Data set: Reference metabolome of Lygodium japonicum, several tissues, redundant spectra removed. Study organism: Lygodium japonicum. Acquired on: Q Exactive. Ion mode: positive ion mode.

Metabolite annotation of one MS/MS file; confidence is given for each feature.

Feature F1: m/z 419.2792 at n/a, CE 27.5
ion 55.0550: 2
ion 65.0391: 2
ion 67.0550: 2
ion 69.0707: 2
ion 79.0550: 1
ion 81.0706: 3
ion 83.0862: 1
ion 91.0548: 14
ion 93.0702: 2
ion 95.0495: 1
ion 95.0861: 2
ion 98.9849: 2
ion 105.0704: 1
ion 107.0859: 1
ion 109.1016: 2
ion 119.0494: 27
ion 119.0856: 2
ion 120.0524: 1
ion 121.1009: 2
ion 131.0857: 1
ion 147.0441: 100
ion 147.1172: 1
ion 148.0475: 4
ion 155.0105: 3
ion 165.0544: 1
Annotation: Likely formula C25H38O5 ([M+H]+, ion C25H39O5+). Class: Cinnamic acids and derivatives.
Fragment ions: m/z 147.0441 C9H7O2+ | m/z 119.0494 C8H7O+ | m/z 91.0548 C7H7+
Candidates for C25H38O5 [M+H]+, with the chance of each: O=C(O)CCCCCCCCCCCCCCCOC(=O)C=Cc1ccc(O)cc1, p=0.48 | other, p=0.52

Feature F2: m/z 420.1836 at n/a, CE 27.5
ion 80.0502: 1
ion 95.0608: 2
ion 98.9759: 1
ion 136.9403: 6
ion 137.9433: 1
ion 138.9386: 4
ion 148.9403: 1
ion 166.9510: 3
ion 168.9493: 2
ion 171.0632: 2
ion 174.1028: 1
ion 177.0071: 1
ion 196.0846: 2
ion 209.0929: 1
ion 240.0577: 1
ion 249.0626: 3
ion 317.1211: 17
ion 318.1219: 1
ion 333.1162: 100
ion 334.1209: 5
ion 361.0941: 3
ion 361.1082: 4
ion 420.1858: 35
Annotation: No confident match or formula.

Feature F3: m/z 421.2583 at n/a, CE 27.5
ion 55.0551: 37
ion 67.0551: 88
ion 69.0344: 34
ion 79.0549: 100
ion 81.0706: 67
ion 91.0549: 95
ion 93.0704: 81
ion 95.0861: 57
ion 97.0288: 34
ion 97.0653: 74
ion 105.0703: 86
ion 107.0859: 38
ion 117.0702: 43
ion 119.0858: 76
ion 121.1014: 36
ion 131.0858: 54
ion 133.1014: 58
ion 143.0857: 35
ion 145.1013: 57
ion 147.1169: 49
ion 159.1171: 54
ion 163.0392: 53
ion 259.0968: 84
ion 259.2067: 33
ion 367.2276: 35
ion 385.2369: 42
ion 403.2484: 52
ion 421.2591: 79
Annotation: The ion is C24H37O6+.
Fragment ions: m/z 421.2591 C24H37O6+ precursor | m/z 403.2484 C24H35O5+ loss of H2O | m/z 367.2276 C24H31O3+ loss of 3 H2O | m/z 259.2067 C18H27O+ loss of C6H10O5 | m/z 163.0392 C9H7O3+ | m/z 159.1171 C12H15+ | m/z 147.1169 C11H15+ | m/z 145.1013 C11H13+ | m/z 143.0857 C11H11+ | m/z 133.1014 C10H13+ | m/z 131.0858 C10H11+ | m/z 121.1014 C9H13+ | m/z 119.0858 C9H11+ | m/z 117.0702 C9H9+ | m/z 107.0859 C8H11+ | m/z 105.0703 C8H9+ | m/z 97.0653 C6H9O+ | m/z 97.0288 C5H5O2+ | m/z 95.0861 C7H11+ | m/z 93.0704 C7H9+ | m/z 91.0549 C7H7+ | m/z 81.0706 C6H9+ | m/z 79.0549 C6H7+ | m/z 69.0344 C4H5O+ | m/z 67.0551 C5H7+ | m/z 55.0551 C4H7+

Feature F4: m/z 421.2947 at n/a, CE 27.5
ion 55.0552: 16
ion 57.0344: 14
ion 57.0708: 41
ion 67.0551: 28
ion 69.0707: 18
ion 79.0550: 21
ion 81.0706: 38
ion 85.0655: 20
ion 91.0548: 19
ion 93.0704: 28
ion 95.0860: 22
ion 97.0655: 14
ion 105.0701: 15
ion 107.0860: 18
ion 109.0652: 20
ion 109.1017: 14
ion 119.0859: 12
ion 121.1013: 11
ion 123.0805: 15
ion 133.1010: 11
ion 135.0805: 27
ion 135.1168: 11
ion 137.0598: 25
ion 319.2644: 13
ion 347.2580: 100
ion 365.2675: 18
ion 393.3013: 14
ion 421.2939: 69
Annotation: The ion is C25H41O5+.
Fragment ions: m/z 421.2939 C25H41O5+ precursor | m/z 393.3013 C24H41O4+ loss of CO | m/z 347.2580 C22H35O3+ loss of C3H6O2 | m/z 319.2644 C21H35O2+ loss of C4H6O3 | m/z 137.0598 C8H9O2+ | m/z 135.1168 C10H15+ | m/z 135.0805 C9H11O+ | m/z 133.1010 C10H13+ | m/z 123.0805 C8H11O+ | m/z 121.1013 C9H13+ | m/z 119.0859 C9H11+ | m/z 109.1017 C8H13+ | m/z 109.0652 C7H9O+ | m/z 107.0860 C8H11+ | m/z 105.0701 C8H9+ | m/z 97.0655 C6H9O+ | m/z 95.0860 C7H11+ | m/z 93.0704 C7H9+ | m/z 91.0548 C7H7+ | m/z 85.0655 C5H9O+ | m/z 81.0706 C6H9+ | m/z 79.0550 C6H7+ | m/z 69.0707 C5H9+ | m/z 67.0551 C5H7+ | m/z 57.0708 C4H9+ | m/z 57.0344 C3H5O+ | m/z 55.0552 C4H7+

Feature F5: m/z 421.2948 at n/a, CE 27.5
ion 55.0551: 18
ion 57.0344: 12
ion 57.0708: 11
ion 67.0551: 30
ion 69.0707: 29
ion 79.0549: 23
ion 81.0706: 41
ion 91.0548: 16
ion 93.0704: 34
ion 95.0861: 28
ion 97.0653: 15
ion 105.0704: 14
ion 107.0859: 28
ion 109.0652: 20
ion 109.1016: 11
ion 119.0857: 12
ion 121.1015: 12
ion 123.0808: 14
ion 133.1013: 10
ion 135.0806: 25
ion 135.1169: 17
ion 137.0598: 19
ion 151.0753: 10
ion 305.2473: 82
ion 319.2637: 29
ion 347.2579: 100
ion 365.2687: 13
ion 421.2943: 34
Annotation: The ion is C25H41O5+.
Fragment ions: m/z 421.2943 C25H41O5+ precursor | m/z 365.2687 C22H37O4+ loss of C3H4O | m/z 347.2579 C22H35O3+ loss of C3H6O2 | m/z 319.2637 C21H35O2+ loss of C4H6O3 | m/z 305.2473 C20H33O2+ loss of C5H8O3 | m/z 151.0753 C9H11O2+ | m/z 137.0598 C8H9O2+ | m/z 135.1169 C10H15+ | m/z 135.0806 C9H11O+ | m/z 133.1013 C10H13+ | m/z 123.0808 C8H11O+ | m/z 121.1015 C9H13+ | m/z 119.0857 C9H11+ | m/z 109.1016 C8H13+ | m/z 109.0652 C7H9O+ | m/z 107.0859 C8H11+ | m/z 105.0704 C8H9+ | m/z 97.0653 C6H9O+ | m/z 95.0861 C7H11+ | m/z 93.0704 C7H9+ | m/z 91.0548 C7H7+ | m/z 81.0706 C6H9+ | m/z 79.0549 C6H7+ | m/z 69.0707 C5H9+ | m/z 67.0551 C5H7+ | m/z 57.0708 C4H9+ | m/z 57.0344 C3H5O+ | m/z 55.0551 C4H7+

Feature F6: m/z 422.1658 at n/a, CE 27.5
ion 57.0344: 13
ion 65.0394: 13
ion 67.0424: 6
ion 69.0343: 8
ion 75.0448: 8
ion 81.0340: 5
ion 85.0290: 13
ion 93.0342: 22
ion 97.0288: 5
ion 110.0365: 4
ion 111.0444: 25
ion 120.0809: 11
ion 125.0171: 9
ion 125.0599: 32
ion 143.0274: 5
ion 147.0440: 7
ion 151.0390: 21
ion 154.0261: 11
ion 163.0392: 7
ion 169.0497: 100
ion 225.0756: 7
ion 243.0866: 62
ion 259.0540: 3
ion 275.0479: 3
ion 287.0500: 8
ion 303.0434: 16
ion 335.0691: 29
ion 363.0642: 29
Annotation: Likely formula C17H24O11 ([M+NH4]+, ion C17H28NO11+).
Fragment ions: m/z 243.0866 C11H15O6+ loss of C6H13NO5 | m/z 225.0756 C11H13O5+ loss of C6H15NO6 | m/z 169.0497 C8H9O4+ | m/z 163.0392 C9H7O3+ | m/z 154.0261 C7H6O4+• | m/z 151.0390 C8H7O3+ | m/z 147.0440 C9H7O2+ | m/z 125.0599 C7H9O2+ | m/z 111.0444 C6H7O2+ | m/z 97.0288 C5H5O2+ | m/z 93.0342 C6H5O+ | m/z 85.0290 C4H5O2+ | m/z 81.0340 C5H5O+ | m/z 75.0448 C3H7O2+ | m/z 69.0343 C4H5O+ | m/z 65.0394 C5H5+ | m/z 57.0344 C3H5O+
Candidates for C17H24O11 [M+NH4]+, with the chance of each: COc1cc(C(=O)OCC(O)CO)ccc1OC1OC(CO)C(O)C(O)C1O (in silico), p=0.15 | COc1cc(C(=O)O)ccc1OC(CO)COC1OC(CO)C(O)C(O)C1O (in silico), p=0.05 | other, p=0.80

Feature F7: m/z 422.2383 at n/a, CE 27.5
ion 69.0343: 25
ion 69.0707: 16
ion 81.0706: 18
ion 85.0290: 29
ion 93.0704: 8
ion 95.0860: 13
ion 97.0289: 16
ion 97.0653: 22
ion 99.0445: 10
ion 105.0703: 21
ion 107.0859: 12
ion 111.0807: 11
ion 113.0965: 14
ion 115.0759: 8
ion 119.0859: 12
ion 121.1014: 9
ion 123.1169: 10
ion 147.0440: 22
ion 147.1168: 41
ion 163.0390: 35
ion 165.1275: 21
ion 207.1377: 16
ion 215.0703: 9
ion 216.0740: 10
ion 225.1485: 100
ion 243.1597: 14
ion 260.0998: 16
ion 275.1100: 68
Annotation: Likely formula C19H32O9 ([M+NH4]+, ion C19H36NO9+).
Fragment ions: m/z 243.1597 C13H23O4+ loss of C6H13NO5 | m/z 225.1485 C13H21O3+ loss of C6H15NO6 | m/z 215.0703 C13H11O3+ | m/z 207.1377 C13H19O2+ | m/z 165.1275 C11H17O+ | m/z 163.0390 C9H7O3+ | m/z 147.1168 C11H15+ | m/z 147.0440 C9H7O2+ | m/z 123.1169 C9H15+ | m/z 121.1014 C9H13+ | m/z 119.0859 C9H11+ | m/z 115.0759 C6H11O2+ | m/z 113.0965 C7H13O+ | m/z 111.0807 C7H11O+ | m/z 107.0859 C8H11+ | m/z 105.0703 C8H9+ | m/z 99.0445 C5H7O2+ | m/z 97.0653 C6H9O+ | m/z 97.0289 C5H5O2+ | m/z 95.0860 C7H11+ | m/z 93.0704 C7H9+ | m/z 85.0290 C4H5O2+ | m/z 81.0706 C6H9+ | m/z 69.0707 C5H9+ | m/z 69.0343 C4H5O+

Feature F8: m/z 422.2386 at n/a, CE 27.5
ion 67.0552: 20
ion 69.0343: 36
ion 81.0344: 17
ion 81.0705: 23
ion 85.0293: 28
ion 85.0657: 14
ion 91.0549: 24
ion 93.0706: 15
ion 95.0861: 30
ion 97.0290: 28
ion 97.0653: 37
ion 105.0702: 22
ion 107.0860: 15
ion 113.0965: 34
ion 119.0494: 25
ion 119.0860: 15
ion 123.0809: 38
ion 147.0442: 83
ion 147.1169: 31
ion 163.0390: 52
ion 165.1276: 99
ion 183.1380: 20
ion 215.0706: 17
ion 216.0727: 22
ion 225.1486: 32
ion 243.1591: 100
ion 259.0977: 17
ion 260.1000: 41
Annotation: The ion is C19H36NO9+.
Fragment ions: m/z 243.1591 C13H23O4+ loss of C6H13NO5 | m/z 225.1486 C13H21O3+ loss of C6H15NO6 | m/z 216.0727 C5H14NO8+ | m/z 215.0706 C13H11O3+ | m/z 183.1380 C11H19O2+ | m/z 165.1276 C11H17O+ | m/z 163.0390 C9H7O3+ | m/z 147.1169 C11H15+ | m/z 147.0442 C9H7O2+ | m/z 123.0809 C8H11O+ | m/z 119.0860 C9H11+ | m/z 119.0494 C8H7O+ | m/z 113.0965 C7H13O+ | m/z 107.0860 C8H11+ | m/z 105.0702 C8H9+ | m/z 97.0653 C6H9O+ | m/z 97.0290 C5H5O2+ | m/z 95.0861 C7H11+ | m/z 93.0706 C7H9+ | m/z 91.0549 C7H7+ | m/z 85.0657 C5H9O+ | m/z 85.0293 C4H5O2+ | m/z 81.0705 C6H9+ | m/z 81.0344 C5H5O+ | m/z 69.0343 C4H5O+ | m/z 67.0552 C5H7+
